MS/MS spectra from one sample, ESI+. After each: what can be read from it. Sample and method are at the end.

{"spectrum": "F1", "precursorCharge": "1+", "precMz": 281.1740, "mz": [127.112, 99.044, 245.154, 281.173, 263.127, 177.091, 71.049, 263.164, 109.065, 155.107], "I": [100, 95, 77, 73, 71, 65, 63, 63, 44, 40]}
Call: The ion is C16H25O4+. Eluted at 184 s.
Peak formulas, by exact mass: 71.049: C4H7O+; 99.044: C5H7O2+ loss of C11H18O2; 109.065: C7H9O+ loss of C9H16O3; 127.112: C8H15O+ loss of C8H10O3; 155.107: C9H15O2+ loss of C7H10O2; 177.091: C11H13O2+ loss of C5H12O2; 245.154: C16H21O2+ loss of 2 H2O; 263.164: C16H23O3+ loss of H2O; 281.173: precursor

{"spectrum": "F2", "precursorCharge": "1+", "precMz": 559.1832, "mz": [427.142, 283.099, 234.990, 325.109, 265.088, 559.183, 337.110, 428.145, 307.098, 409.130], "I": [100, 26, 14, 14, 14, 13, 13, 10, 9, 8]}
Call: Not annotated. Eluted at 186 s.

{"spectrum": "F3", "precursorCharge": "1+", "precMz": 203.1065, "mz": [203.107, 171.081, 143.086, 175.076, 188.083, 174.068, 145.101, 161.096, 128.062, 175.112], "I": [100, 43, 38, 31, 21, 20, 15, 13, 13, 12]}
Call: The ion is C13H15O2+. Eluted at 187 s.
Peak formulas, by exact mass: 128.062: C10H8+•; 143.086: C11H11+ loss of C2H4O2; 145.101: C11H13+ loss of C2H2O2; 161.096: C11H13O+ loss of C2H2O; 171.081: C12H11O+ loss of CH4O; 174.068: C11H10O2+•; 175.076: C11H11O2+ loss of C2H4; 175.112: C12H15O+ loss of CO; 188.083: C12H12O2+•; 203.107: precursor

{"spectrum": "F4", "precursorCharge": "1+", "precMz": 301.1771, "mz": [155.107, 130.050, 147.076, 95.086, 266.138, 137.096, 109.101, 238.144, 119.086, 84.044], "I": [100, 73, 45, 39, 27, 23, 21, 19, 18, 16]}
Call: Likely formula C14H24N2O5 ([M+H]+, ion C14H25N2O5+). Class: Carboxylic acids and derivatives. Eluted at 191 s.
Peak formulas, by exact mass: 84.044: C4H6NO+; 95.086: C7H11+; 109.101: C8H13+ loss of C6H12N2O5; 119.086: C9H11+ loss of C5H14N2O5; 130.050: C5H8NO3+ loss of C9H17NO2; 137.096: C9H13O+ loss of C5H12N2O4; 147.076: C5H11N2O3+ loss of C9H14O2; 155.107: C9H15O2+ loss of C5H10N2O3; 238.144: C13H20NO3+ loss of CH5NO2; 266.138: C14H20NO4+ loss of H2O + NH3

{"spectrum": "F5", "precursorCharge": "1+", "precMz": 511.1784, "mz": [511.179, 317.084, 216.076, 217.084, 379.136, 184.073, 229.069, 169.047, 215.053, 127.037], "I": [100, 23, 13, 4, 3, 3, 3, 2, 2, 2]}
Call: Likely formula C22H32O12 ([M+Na]+, ion C22H32NaO12+). Class: Organooxygen compounds. Eluted at 192 s.
Ranked candidates for C22H32O12 [M+Na]+: C=CCc1cc(OC)c(OC2OC(COC3OCC(O)(CO)C3O)C(O)C(O)C2O)c(OC)c1 (in silico) (6%); CC=Cc1cc(OC)c(OC2OC(COC3OCC(O)C(O)C3O)C(O)C(O)C2O)c(OC)c1 (4%); none of these (90%)
Peak formulas, by exact mass: 127.037: C4H8NaO3+; 169.047: C6H10NaO4+; 184.073: C9H12O4+•; 215.053: C7H12NaO6+; 216.076: C11H13NaO3+•; 217.084: C11H14NaO3+; 229.069: C8H14NaO6+; 317.084: C11H18NaO9+ loss of C11H14O3; 379.136: C17H24NaO8+ loss of C5H8O4; 511.179: precursor

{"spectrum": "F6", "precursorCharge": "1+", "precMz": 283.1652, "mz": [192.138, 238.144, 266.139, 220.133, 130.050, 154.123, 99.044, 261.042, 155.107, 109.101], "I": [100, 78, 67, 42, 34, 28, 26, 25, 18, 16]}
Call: Best ion formula, uncertain: C14H23N2O4+. Eluted at 193 s.
Peak formulas, by exact mass: 99.044: C5H7O2+ loss of C9H16N2O2; 109.101: C8H13+ loss of C6H10N2O4; 130.050: C5H8NO3+ loss of C9H15NO; 154.123: C9H16NO+ loss of C5H7NO3; 155.107: C9H15O2+ loss of C5H8N2O2; 192.138: C12H18NO+ loss of C2H5NO3; 220.133: C13H18NO2+ loss of CH5NO2; 238.144: C13H20NO3+ loss of CH3NO; 266.139: C14H20NO4+ loss of NH3

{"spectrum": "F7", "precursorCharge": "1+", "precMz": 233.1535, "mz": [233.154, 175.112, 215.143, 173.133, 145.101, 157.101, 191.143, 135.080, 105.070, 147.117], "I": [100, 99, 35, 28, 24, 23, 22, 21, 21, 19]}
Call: The ion is C15H21O2+. Eluted at 193 s.
Peak formulas, by exact mass: 105.070: C8H9+ loss of C7H12O2; 145.101: C11H13+ loss of C4H8O2; 147.117: C11H15+ loss of C4H6O2; 157.101: C12H13+ loss of C3H8O2; 173.133: C13H17+ loss of C2H4O2; 175.112: C12H15O+ loss of C3H6O; 191.143: C13H19O+ loss of C2H2O; 215.143: C15H19O+ loss of H2O; 233.154: precursor

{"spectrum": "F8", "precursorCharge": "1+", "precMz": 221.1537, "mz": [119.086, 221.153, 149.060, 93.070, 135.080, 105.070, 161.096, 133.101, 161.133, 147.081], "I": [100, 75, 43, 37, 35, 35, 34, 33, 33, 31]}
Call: The ion is C14H21O2+. Eluted at 195 s.
Peak formulas, by exact mass: 93.070: C7H9+ loss of C7H12O2; 105.070: C8H9+ loss of C6H12O2; 119.086: C9H11+ loss of C5H10O2; 133.101: C10H13+ loss of C4H8O2; 147.081: C10H11O+ loss of C4H10O; 149.060: C9H9O2+ loss of C5H12; 161.096: C11H13O+ loss of C3H8O; 161.133: C12H17+ loss of C2H4O2; 221.153: precursor

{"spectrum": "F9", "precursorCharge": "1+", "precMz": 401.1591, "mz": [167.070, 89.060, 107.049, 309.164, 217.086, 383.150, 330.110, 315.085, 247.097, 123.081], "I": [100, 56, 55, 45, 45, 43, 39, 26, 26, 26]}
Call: The ion is C22H25O7+. Eluted at 198 s.
Peak formulas, by exact mass: 89.060: C4H9O2+; 107.049: C7H7O+; 167.070: C9H11O3+; 217.086: C13H13O3+ loss of C9H12O4; 247.097: C14H15O4+ loss of C8H10O3; 315.085: C17H15O6+ loss of C5H10O; 330.110: C18H18O6+•; 383.150: C22H23O6+ loss of H2O

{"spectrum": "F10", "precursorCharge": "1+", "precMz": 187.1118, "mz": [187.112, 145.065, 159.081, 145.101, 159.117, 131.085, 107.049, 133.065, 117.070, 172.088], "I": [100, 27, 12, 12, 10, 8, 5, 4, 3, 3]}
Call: The ion is C13H15O+. Eluted at 199 s.
Peak formulas, by exact mass: 107.049: C7H7O+ loss of C6H8; 117.070: C9H9+ loss of C4H6O; 131.085: C10H11+ loss of C3H4O; 133.065: C9H9O+ loss of C4H6; 145.065: C10H9O+ loss of C3H6; 145.101: C11H13+ loss of C2H2O; 159.081: C11H11O+ loss of C2H4; 159.117: C12H15+ loss of CO; 172.088: C12H12O+•; 187.112: precursor

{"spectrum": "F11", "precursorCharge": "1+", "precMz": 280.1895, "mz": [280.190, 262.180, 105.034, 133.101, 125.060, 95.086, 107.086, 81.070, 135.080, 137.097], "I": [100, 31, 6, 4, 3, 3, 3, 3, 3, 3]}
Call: Best ion formula, uncertain: C16H26NO3+. Eluted at 205 s.
Peak formulas, by exact mass: 81.070: C6H9+ loss of C10H17NO3; 95.086: C7H11+ loss of C9H15NO3; 105.034: C7H5O+ loss of C9H21NO2; 107.086: C8H11+ loss of C8H15NO3; 125.060: C7H9O2+ loss of C9H17NO; 133.101: C10H13+ loss of C6H13NO3; 137.097: C9H13O+ loss of C7H13NO2; 262.180: C16H24NO2+ loss of H2O; 280.190: precursor

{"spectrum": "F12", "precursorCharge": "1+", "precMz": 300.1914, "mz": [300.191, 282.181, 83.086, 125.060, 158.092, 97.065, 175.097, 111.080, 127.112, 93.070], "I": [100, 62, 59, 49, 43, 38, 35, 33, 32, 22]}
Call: Likely formula C14H25N3O4 ([M+H]+, ion C14H26N3O4+). Eluted at 208 s.
Peak formulas, by exact mass: 83.086: C6H11+; 93.070: C7H9+; 97.065: C6H9O+; 111.080: C7H11O+ loss of C7H15N3O3; 125.060: C7H9O2+ loss of C7H17N3O2; 127.112: C8H15O+ loss of C6H11N3O3; 158.092: C6H12N3O2+ loss of C8H14O2; 175.097: C8H15O4+ loss of C6H11N3; 282.181: C14H24N3O3+ loss of H2O; 300.191: precursor

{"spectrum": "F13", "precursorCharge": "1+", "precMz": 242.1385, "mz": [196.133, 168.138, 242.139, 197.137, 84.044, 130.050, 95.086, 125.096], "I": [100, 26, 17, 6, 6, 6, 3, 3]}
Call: Likely formula C12H19NO4 ([M+H]+, ion C12H20NO4+). Class: Carboxylic acids and derivatives. Eluted at 208 s.
Peak formulas, by exact mass: 84.044: C4H6NO+ loss of C8H14O3; 130.050: C5H8NO3+ loss of C7H12O; 168.138: C10H18NO+ loss of C2H2O3; 196.133: C11H18NO2+ loss of CH2O2; 242.139: precursor

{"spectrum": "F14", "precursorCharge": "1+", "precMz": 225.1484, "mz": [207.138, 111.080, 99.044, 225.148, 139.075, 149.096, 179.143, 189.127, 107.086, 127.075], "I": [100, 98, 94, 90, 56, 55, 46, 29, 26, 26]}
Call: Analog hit: 2-(6-hydroxy-6-methyloctyl)-2H-furan-5-one | CCC(C)(O)CCCCCC1C=CC(=O)O1 | [M+H-H2O]+ | delta +15.9949 | +O. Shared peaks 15, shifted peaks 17. That gives C13H21O3+. The scaffold is a hypothesis. Eluted at 209 s.
Peak formulas, by exact mass: 99.044: C5H7O2+ loss of C8H14O; 107.086: C8H11+ loss of C5H10O3; 111.080: C7H11O+ loss of C6H10O2; 127.075: C7H11O2+ loss of C6H10O; 139.075: C8H11O2+ loss of C5H10O; 149.096: C10H13O+ loss of C3H8O2; 179.143: C12H19O+ loss of CH2O2; 189.127: C13H17O+ loss of 2 H2O; 207.138: C13H19O2+ loss of H2O; 225.148: precursor

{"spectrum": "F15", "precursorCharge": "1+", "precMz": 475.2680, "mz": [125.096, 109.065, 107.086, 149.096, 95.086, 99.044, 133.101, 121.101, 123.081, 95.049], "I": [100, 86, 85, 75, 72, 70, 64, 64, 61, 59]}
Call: Best ion formula, uncertain: C27H39O7+. Another ion of the same compound would help confirm this. Eluted at 223 s.
Peak formulas, by exact mass: 95.049: C6H7O+; 95.086: C7H11+; 99.044: C5H7O2+; 107.086: C8H11+; 109.065: C7H9O+; 133.101: C10H13+; 149.096: C10H13O+

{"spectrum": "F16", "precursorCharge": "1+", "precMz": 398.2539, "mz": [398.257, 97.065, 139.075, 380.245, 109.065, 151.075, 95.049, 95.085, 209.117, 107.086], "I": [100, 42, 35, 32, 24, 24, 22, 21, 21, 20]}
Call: No confident match or formula. Eluted at 225 s.

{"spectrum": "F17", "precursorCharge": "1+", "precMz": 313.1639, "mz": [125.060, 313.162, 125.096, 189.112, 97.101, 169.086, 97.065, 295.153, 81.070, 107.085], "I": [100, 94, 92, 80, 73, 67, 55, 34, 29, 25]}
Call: Unassigned. Eluted at 229 s.

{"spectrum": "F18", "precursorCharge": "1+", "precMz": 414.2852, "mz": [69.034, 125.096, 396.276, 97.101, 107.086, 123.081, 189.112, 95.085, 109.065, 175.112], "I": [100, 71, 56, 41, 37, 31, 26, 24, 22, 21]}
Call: Ion C22H40NO6+; neutral C22H39NO6, RDBE 4; structure open. Eluted at 231 s.
Peak formulas, by exact mass: 69.034: C4H5O+; 95.085: C7H11+; 97.101: C7H13+; 107.086: C8H11+; 109.065: C7H9O+; 175.112: C12H15O+; 189.112: C9H17O4+; 396.276: C22H38NO5+ loss of H2O

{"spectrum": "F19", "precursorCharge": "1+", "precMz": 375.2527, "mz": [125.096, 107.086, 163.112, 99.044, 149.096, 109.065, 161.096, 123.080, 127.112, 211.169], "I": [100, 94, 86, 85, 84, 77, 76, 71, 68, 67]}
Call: The ion is C23H35O4+. Eluted at 233 s.
Peak formulas, by exact mass: 99.044: C5H7O2+; 107.086: C8H11+; 109.065: C7H9O+; 127.112: C8H15O+; 149.096: C10H13O+; 161.096: C11H13O+; 163.112: C11H15O+; 211.169: C13H23O2+ loss of C10H12O2

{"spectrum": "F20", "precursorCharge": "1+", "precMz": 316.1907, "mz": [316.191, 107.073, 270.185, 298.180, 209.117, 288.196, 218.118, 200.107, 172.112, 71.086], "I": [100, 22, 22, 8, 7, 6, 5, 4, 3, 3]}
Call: Likely formula C19H25NO3 ([M+H]+, ion C19H26NO3+). Eluted at 233 s.
Peak formulas, by exact mass: 71.086: C5H11+; 107.073: C7H9N+•; 172.112: C12H14N+ loss of C7H12O3; 200.107: C13H14NO+ loss of C6H12O2; 209.117: C12H17O3+ loss of C7H9N; 218.118: C13H16NO2+ loss of C6H10O; 270.185: C18H24NO+ loss of CH2O2; 288.196: C18H26NO2+ loss of CO; 298.180: C19H24NO2+ loss of H2O; 316.191: precursor

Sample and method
Acquired on: Q Exactive
Run type: blank
Method: C18 RP-UHPLC Q Exactive positive
Title: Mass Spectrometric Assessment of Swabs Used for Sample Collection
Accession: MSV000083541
